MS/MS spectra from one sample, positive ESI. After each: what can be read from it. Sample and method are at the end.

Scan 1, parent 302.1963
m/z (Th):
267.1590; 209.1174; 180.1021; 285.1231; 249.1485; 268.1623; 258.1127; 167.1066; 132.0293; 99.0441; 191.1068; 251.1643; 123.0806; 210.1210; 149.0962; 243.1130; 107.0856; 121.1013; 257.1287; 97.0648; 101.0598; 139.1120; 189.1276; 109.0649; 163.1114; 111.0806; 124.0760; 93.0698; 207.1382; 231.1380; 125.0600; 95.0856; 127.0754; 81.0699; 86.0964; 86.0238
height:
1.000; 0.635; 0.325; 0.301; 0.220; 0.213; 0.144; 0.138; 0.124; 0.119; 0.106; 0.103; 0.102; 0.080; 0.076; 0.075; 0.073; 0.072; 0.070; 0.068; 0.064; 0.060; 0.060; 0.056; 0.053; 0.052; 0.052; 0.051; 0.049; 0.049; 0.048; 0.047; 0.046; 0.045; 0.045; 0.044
Ion C15H28NO5+, likely [M+NH4]+ of C15H24O5; structure open. Elutes at 3.0 min.
Fragment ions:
- 267.1590 = C15H23O4+ (loss of H2O + NH3)
- 249.1485 = C15H21O3+ (loss of 2 H2O + NH3)
- 231.1380 = C15H19O2+ (loss of H9NO3)
- 209.1174 = C12H17O3+ (loss of C3H11NO2)
- 207.1382 = C13H19O2+ (loss of C2H9NO3)
- 191.1068 = C12H15O2+ (loss of C3H13NO3)
- 189.1276 = C13H17O+ (loss of C2H11NO4)
- 167.1066 = C10H15O2+ (loss of C5H13NO3)
- 163.1114 = C11H15O+ (loss of C4H13NO4)
- 149.0962 = C10H13O+ (loss of C5H15NO4)
- 139.1120 = C9H15O+ (loss of C6H13NO4)
- 127.0754 = C7H11O2+ (loss of C8H17NO3)
- 125.0600 = C7H9O2+ (loss of C8H19NO3)
- 123.0806 = C8H11O+ (loss of C7H17NO4)
- 121.1013 = C9H13+ (loss of C6H15NO5)
- 111.0806 = C7H11O+ (loss of C8H17NO4)
- 109.0649 = C7H9O+ (loss of C8H19NO4)
- 107.0856 = C8H11+ (loss of C7H17NO5)
- 101.0598 = C5H9O2+
- 99.0441 = C5H7O2+
- 97.0648 = C6H9O+
- 95.0856 = C7H11+
- 93.0698 = C7H9+
- 81.0699 = C6H9+

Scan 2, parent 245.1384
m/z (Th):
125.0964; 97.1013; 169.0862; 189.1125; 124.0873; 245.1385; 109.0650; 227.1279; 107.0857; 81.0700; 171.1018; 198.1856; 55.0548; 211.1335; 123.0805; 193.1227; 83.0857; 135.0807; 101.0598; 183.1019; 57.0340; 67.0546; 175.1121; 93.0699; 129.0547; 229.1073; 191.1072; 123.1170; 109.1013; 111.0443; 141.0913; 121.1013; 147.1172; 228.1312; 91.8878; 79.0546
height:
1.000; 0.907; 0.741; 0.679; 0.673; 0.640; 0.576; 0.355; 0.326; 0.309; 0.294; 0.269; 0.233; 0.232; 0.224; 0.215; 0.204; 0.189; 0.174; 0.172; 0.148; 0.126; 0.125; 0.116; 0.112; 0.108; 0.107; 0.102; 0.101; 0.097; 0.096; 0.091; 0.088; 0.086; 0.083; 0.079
Best ion formula, uncertain: C12H21O5+. Elutes at 3.0 min.
Fragment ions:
- 245.1385 = precursor
- 229.1073 = C11H17O5+ (loss of CH4)
- 227.1279 = C12H19O4+ (loss of H2O)
- 191.1072 = C12H15O2+ (loss of 3 H2O)
- 189.1125 = C9H17O4+ (loss of C3H4O)
- 183.1019 = C10H15O3+ (loss of C2H6O2)
- 171.1018 = C9H15O3+ (loss of C3H6O2)
- 169.0862 = C9H13O3+ (loss of C3H8O2)
- 147.1172 = C11H15+ (loss of CH6O5)
- 141.0913 = C8H13O2+ (loss of C4H8O3)
- 135.0807 = C9H11O+ (loss of C3H10O4)
- 129.0547 = C6H9O3+ (loss of C6H12O2)
- 125.0964 = C8H13O+ (loss of C4H8O4)
- 123.1170 = C9H15+ (loss of C3H6O5)
- 123.0805 = C8H11O+ (loss of C4H10O4)
- 121.1013 = C9H13+ (loss of C3H8O5)
- 111.0443 = C6H7O2+ (loss of C6H14O3)
- 109.1013 = C8H13+ (loss of C4H8O5)
- 109.0650 = C7H9O+ (loss of C5H12O4)
- 107.0857 = C8H11+ (loss of C4H10O5)
- 101.0598 = C5H9O2+ (loss of C7H12O3)
- 97.1013 = C7H13+ (loss of C5H8O5)
- 93.0699 = C7H9+ (loss of C5H12O5)
- 83.0857 = C6H11+ (loss of C6H10O5)
- 81.0700 = C6H9+ (loss of C6H12O5)
- 79.0546 = C6H7+ (loss of C6H14O5)
- 67.0546 = C5H7+ (loss of C7H14O5)
- 57.0340 = C3H5O+ (loss of C9H16O4)
- 55.0548 = C4H7+ (loss of C8H14O5)

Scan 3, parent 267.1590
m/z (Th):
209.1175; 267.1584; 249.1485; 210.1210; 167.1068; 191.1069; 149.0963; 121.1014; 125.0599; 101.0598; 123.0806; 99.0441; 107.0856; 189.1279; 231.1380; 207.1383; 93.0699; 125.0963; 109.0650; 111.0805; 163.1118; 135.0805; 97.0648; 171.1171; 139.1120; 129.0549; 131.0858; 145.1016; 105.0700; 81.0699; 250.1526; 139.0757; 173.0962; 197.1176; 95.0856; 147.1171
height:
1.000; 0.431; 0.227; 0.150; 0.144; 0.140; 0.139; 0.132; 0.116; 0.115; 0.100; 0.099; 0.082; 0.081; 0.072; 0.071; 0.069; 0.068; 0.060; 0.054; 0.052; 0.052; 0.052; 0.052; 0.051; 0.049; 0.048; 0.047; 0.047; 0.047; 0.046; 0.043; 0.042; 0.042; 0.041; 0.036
Composition C15H23O4+; not identified further. Elutes at 3.0 min.
Fragment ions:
- 267.1584 = precursor
- 249.1485 = C15H21O3+ (loss of H2O)
- 231.1380 = C15H19O2+ (loss of 2 H2O)
- 209.1175 = C12H17O3+ (loss of C3H6O)
- 207.1383 = C13H19O2+ (loss of C2H4O2)
- 197.1176 = C11H17O3+ (loss of C4H6O)
- 191.1069 = C12H15O2+ (loss of C3H8O2)
- 189.1279 = C13H17O+ (loss of C2H6O3)
- 173.0962 = C12H13O+ (loss of C3H10O3)
- 171.1171 = C13H15+ (loss of C2H8O4)
- 167.1068 = C10H15O2+ (loss of C5H8O2)
- 163.1118 = C11H15O+ (loss of C4H8O3)
- 149.0963 = C10H13O+ (loss of C5H10O3)
- 145.1016 = C11H13+ (loss of C4H10O4)
- 139.1120 = C9H15O+ (loss of C6H8O3)
- 139.0757 = C8H11O2+ (loss of C7H12O2)
- 135.0805 = C9H11O+ (loss of C6H12O3)
- 131.0858 = C10H11+ (loss of C5H12O4)
- 129.0549 = C6H9O3+ (loss of C9H14O)
- 125.0963 = C8H13O+ (loss of C7H10O3)
- 125.0599 = C7H9O2+ (loss of C8H14O2)
- 123.0806 = C8H11O+ (loss of C7H12O3)
- 121.1014 = C9H13+ (loss of C6H10O4)
- 111.0805 = C7H11O+ (loss of C8H12O3)
- 109.0650 = C7H9O+ (loss of C8H14O3)
- 107.0856 = C8H11+ (loss of C7H12O4)
- 105.0700 = C8H9+ (loss of C7H14O4)
- 101.0598 = C5H9O2+ (loss of C10H14O2)
- 99.0441 = C5H7O2+ (loss of C10H16O2)
- 97.0648 = C6H9O+ (loss of C9H14O3)
- 95.0856 = C7H11+ (loss of C8H12O4)
- 93.0699 = C7H9+ (loss of C8H14O4)
- 81.0699 = C6H9+ (loss of C9H14O4)

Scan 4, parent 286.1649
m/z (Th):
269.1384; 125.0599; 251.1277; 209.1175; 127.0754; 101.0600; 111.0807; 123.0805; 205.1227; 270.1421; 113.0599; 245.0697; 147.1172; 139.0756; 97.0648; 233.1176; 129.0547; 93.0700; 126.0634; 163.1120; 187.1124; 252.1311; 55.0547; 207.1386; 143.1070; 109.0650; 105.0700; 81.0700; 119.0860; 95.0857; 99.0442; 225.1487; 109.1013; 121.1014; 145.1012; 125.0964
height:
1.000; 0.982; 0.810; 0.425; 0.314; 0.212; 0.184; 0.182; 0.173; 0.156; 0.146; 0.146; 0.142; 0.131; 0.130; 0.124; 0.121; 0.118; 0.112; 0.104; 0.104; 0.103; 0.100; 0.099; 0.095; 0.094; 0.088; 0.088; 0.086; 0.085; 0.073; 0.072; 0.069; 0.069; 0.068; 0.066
Ion C14H24NO5+, likely [M+NH4]+ of C14H20O5; structure open. Elutes at 3.0 min.
Fragment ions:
- 269.1384 = C14H21O5+ (loss of NH3)
- 251.1277 = C14H19O4+ (loss of H2O + NH3)
- 233.1176 = C14H17O3+ (loss of 2 H2O + NH3)
- 225.1487 = C13H21O3+ (loss of CH3NO2)
- 209.1175 = C12H17O3+ (loss of C2H7NO2)
- 207.1386 = C13H19O2+ (loss of CH5NO3)
- 205.1227 = C13H17O2+ (loss of CH7NO3)
- 187.1124 = C13H15O+ (loss of CH9NO4)
- 163.1120 = C11H15O+ (loss of C3H9NO4)
- 147.1172 = C11H15+ (loss of C3H9NO5)
- 145.1012 = C11H13+ (loss of C3H11NO5)
- 143.1070 = C8H15O2+ (loss of C6H9NO3)
- 139.0756 = C8H11O2+ (loss of C6H13NO3)
- 129.0547 = C6H9O3+ (loss of C8H15NO2)
- 127.0754 = C7H11O2+ (loss of C7H13NO3)
- 125.0964 = C8H13O+ (loss of C6H11NO4)
- 125.0599 = C7H9O2+ (loss of C7H15NO3)
- 123.0805 = C8H11O+ (loss of C6H13NO4)
- 121.1014 = C9H13+ (loss of C5H11NO5)
- 119.0860 = C9H11+ (loss of C5H13NO5)
- 113.0599 = C6H9O2+ (loss of C8H15NO3)
- 111.0807 = C7H11O+ (loss of C7H13NO4)
- 109.1013 = C8H13+ (loss of C6H11NO5)
- 109.0650 = C7H9O+ (loss of C7H15NO4)
- 105.0700 = C8H9+ (loss of C6H15NO5)
- 101.0600 = C5H9O2+ (loss of C9H15NO3)
- 99.0442 = C5H7O2+ (loss of C9H17NO3)
- 97.0648 = C6H9O+ (loss of C8H15NO4)
- 95.0857 = C7H11+ (loss of C7H13NO5)
- 93.0700 = C7H9+ (loss of C7H15NO5)
- 81.0700 = C6H9+
- 55.0547 = C4H7+

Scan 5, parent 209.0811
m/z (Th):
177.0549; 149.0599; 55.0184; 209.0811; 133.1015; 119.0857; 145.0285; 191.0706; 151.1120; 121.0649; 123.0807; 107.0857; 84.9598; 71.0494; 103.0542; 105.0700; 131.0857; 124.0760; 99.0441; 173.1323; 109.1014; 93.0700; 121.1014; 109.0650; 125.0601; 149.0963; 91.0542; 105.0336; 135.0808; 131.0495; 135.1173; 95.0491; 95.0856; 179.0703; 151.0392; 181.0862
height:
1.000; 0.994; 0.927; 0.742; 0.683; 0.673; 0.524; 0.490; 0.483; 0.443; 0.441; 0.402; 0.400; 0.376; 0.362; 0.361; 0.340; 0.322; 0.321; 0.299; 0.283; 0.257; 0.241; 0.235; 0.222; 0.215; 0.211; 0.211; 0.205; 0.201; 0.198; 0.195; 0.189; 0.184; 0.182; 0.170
Composition C11H13O4+; not identified further. Elutes at 3.0 min.
Fragment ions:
- 209.0811 = precursor
- 191.0706 = C11H11O3+ (loss of H2O)
- 181.0862 = C10H13O3+ (loss of CO)
- 179.0703 = C10H11O3+ (loss of CH2O)
- 177.0549 = C10H9O3+ (loss of CH4O)
- 151.0392 = C8H7O3+ (loss of C3H6O)
- 149.0599 = C9H9O2+ (loss of C2H4O2)
- 145.0285 = C9H5O2+ (loss of C2H8O2)
- 135.0808 = C9H11O+ (loss of C2H2O3)
- 131.0857 = C10H11+ (loss of CH2O4)
- 131.0495 = C9H7O+ (loss of C2H6O3)
- 125.0601 = C7H9O2+ (loss of C4H4O2)
- 123.0807 = C8H11O+ (loss of C3H2O3)
- 121.1014 = C9H13+ (loss of C2O4)
- 121.0649 = C8H9O+ (loss of C3H4O3)
- 119.0857 = C9H11+ (loss of C2H2O4)
- 109.1014 = C8H13+ (loss of C3O4)
- 109.0650 = C7H9O+ (loss of C4H4O3)
- 107.0857 = C8H11+ (loss of C3H2O4)
- 105.0700 = C8H9+ (loss of C3H4O4)
- 105.0336 = C7H5O+ (loss of C4H8O3)
- 103.0542 = C8H7+ (loss of C3H6O4)
- 99.0441 = C5H7O2+ (loss of C6H6O2)
- 95.0856 = C7H11+ (loss of C4H2O4)
- 95.0491 = C6H7O+ (loss of C5H6O3)
- 93.0700 = C7H9+ (loss of C4H4O4)
- 91.0542 = C7H7+ (loss of C4H6O4)
- 71.0494 = C4H7O+ (loss of C7H6O3)
- 55.0184 = C3H3O+ (loss of C8H10O3)
